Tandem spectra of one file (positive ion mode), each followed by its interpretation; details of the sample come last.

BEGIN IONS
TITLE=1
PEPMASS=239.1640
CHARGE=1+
79.055 20 C6H7+
81.071 45 C6H9+
83.086 23 C6H11+
91.055 32 C7H7+
93.070 47 C7H9+
95.086 68 C7H11+
97.065 23 C6H9O+
105.070 36 C8H9+
107.086 43 C8H11+
109.065 28 C7H9O+
109.102 65 C8H13+
119.086 96 C9H11+
121.101 40
123.081 41 C8H11O+
133.101 66
135.117 21 C10H15+
137.096 48 C9H13O+
147.117 38 C11H15+
161.097 28 C11H13O+
161.133 34 C12H17+
165.091 26 C10H13O2+
175.148 100 C13H19+
179.107 37 C11H15O2+
185.133 23 C14H17+
193.158 29 C13H21O+
203.143 32 C14H19O+
221.153 47 C14H21O2+
239.163 40 precursor
END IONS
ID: Ion formula C14H23O3+; adduct and structure open. Estimated probability 1.00. It comes off at 518 s.

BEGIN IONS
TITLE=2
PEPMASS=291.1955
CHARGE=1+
83.050 58 C5H7O+
93.070 22 C7H9+
95.086 40 C7H11+
107.086 25 C8H11+
109.102 19 C8H13+
119.086 20 C9H11+
121.102 22
131.086 17 C10H11+
133.101 23
137.096 17 C9H13O+
147.117 19 C11H15+
149.096 17 C10H13O+
149.133 38 C11H17+
157.101 20 C12H13+
159.117 18 C12H15+
161.096 16 C11H13O+
171.117 23 C13H15+
173.133 17 C13H17+
189.128 30 C13H17O+
189.164 18 C14H21+
213.128 17 C15H17O+
217.123 20 C14H17O2+
231.138 21 C15H19O2+
245.117 20
245.154 26 C16H21O2+
273.149 32
273.185 43 C18H25O2+
291.196 100 precursor
END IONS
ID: Ion formula C18H27O3+; adduct and structure open. Estimated probability 1.00. It comes off at 512 s.

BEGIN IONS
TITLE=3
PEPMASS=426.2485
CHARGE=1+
81.071 29 C6H9+
93.070 40 C7H9+
95.086 22 C7H11+
97.065 21 C6H9O+
105.071 25 C8H9+
107.086 33 C8H11+
109.065 25 C7H9O+
109.102 23 C8H13+
119.085 33 C9H11+
121.065 22 C8H9O+
121.101 29
133.101 27
135.081 23 C9H11O+
145.102 33
149.097 23 C10H13O+
157.102 25 C12H13+
159.118 27 C12H15+
181.122 29 C11H17O2+
187.112 21 C13H15O+
327.195 26
331.154 23 C19H23O5+
345.206 22 C21H29O4+
355.189 21
373.201 48 C22H29O5+
377.159 23
391.172 25
391.212 100 C22H31O6+
409.182 21
END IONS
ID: C22H36NO7+; most likely C22H32O7 as [M+NH4]+. No structure assigned. Estimated probability 0.98. It comes off at 513 s.

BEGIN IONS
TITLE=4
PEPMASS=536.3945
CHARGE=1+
81.071 1 C6H9+
93.070 2 C7H9+
95.086 2 C7H11+
102.055 1 C4H8NO2+
105.070 1 C8H9+
107.086 3 C8H11+
109.102 2 C8H13+
110.097 3 C7H12N+
119.086 2 C9H11+
121.101 2
133.101 2
135.081 2 C9H11O+
135.117 2 C10H15+
138.091 2 C8H12NO+
145.101 1
147.117 1 C11H15+
156.102 7 C8H14NO2+
159.117 2 C12H15+
177.127 1 C12H17O+
194.154 4 C12H20NO+
210.149 2 C12H20NO2+
268.191 5 C15H26NO3+
426.337 3 C28H44NO2+
444.347 8 C28H46NO3+
462.358 18 C28H48NO4+
500.373 3 C31H50NO4+
518.385 10 C31H52NO5+
536.395 100 precursor
END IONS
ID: Ion formula C31H54NO6+; adduct and structure open. Estimated probability 1.00. It comes off at 520 s.

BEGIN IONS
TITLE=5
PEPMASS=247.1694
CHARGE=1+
81.070 45 C6H9+
83.050 26 C5H7O+
93.070 26 C7H9+
95.086 25 C7H11+
105.070 50 C8H9+
107.086 31 C8H11+
109.065 66 C7H9O+
119.086 28 C9H11+
124.087 48
131.086 45 C10H11+
133.101 22
143.086 22 C11H11+
145.101 41
147.117 32 C11H15+
155.085 33
157.101 34 C12H13+
159.117 57 C12H15+
169.101 24 C13H13+
171.117 22 C13H15+
173.096 21 C12H13O+
187.112 33 C13H15O+
187.148 61 C14H19+
201.127 35 C14H17O+
205.159 56 C14H21O+
211.148 55 C16H19+
229.123 29
229.158 54 C16H21O+
247.170 100 precursor
END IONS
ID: Ion formula C16H23O2+; adduct and structure open. Estimated probability 1.00. It comes off at 516 s.

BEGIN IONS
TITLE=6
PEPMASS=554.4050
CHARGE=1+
93.070 2 C7H9+
95.086 6 C7H11+
102.055 2 C4H8NO2+
107.086 2 C8H11+
110.097 4 C7H12N+
119.086 2 C9H11+
121.101 2
133.101 2
138.091 3 C8H12NO+
147.117 2 C11H15+
156.102 15 C8H14NO2+
194.154 3 C12H20NO+
210.149 2 C12H20NO2+
238.180 6 C14H24NO2+
266.211 4 C16H28NO2+
268.191 5 C15H26NO3+
284.222 2 C16H30NO3+
294.206 4 C17H28NO3+
312.217 18 C17H30NO4+
324.253 2
426.337 2 C28H44NO2+
444.347 6 C28H46NO3+
462.357 5 C28H48NO4+
480.369 3 C28H50NO5+
500.373 5 C31H50NO4+
518.384 16 C31H52NO5+
536.394 18 C31H54NO6+
554.405 100 precursor
END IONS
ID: Ion formula C31H56NO7+; adduct and structure open. Estimated probability 0.99. It comes off at 518 s.

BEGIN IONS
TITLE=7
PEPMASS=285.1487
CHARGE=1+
81.071 5 C6H9+
93.070 5 C7H9+
95.086 6 C7H11+
97.029 40 C5H5O2+
107.086 6 C8H11+
109.102 5 C8H13+
119.086 6 C9H11+
121.102 6
133.101 6
143.085 5 C11H11+
148.076 9
157.101 5 C12H13+
161.096 5 C11H13O+
173.096 6 C12H13O+
183.081 6 C13H11O+
183.117 16 C14H15+
197.133 12 C15H17+
201.091 6 C13H13O2+
210.103 5
211.075 6 C14H11O2+
225.091 7 C15H13O2+
225.127 100 C16H17O+
229.086 28 C14H13O3+
231.138 5 C15H19O2+
239.143 11 C17H19O+
243.138 23 C16H19O2+
267.138 22 C18H19O2+
285.149 85 precursor
END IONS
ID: Ion formula C18H21O3+; adduct and structure open. Estimated probability 1.00. It comes off at 513 s.

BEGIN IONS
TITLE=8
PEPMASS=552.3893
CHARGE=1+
81.070 3 C6H9+
82.066 3 C5H8N+
93.071 2 C7H9+
95.050 2 C6H7O+
95.086 6 C7H11+
107.086 3 C8H11+
113.096 3 C7H13O+
114.091 2 C6H12NO+
119.086 3 C9H11+
121.101 2
123.081 2 C8H11O+
133.101 2
139.112 2 C9H15O+
145.101 2
147.117 2 C11H15+
156.102 5 C8H14NO2+
210.185 2 C13H24NO+
220.170 2 C14H22NO+
238.180 8 C14H24NO2+
278.212 3 C17H28NO2+
294.207 2 C17H28NO3+
304.227 6 C19H30NO2+
322.238 5 C19H32NO3+
442.332 3 C28H44NO3+
498.358 4 C31H48NO4+
516.369 10 C31H50NO5+
534.379 37 C31H52NO6+
552.390 100 precursor
END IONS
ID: Ion formula C31H54NO7+; adduct and structure open. Estimated probability 0.99. It comes off at 519 s.

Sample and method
Source given for the study: environmental samples
MS platform: Q Exactive
Preparation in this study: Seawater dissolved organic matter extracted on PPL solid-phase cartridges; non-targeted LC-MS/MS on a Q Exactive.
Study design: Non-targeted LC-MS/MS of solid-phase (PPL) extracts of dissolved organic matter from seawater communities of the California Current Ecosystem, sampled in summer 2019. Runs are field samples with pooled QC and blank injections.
Sample: extract: PPL solid-phase extraction; setting: California Current Ecosystem, summer 2019; material: seawater dissolved organic matter, PPL extract
Title: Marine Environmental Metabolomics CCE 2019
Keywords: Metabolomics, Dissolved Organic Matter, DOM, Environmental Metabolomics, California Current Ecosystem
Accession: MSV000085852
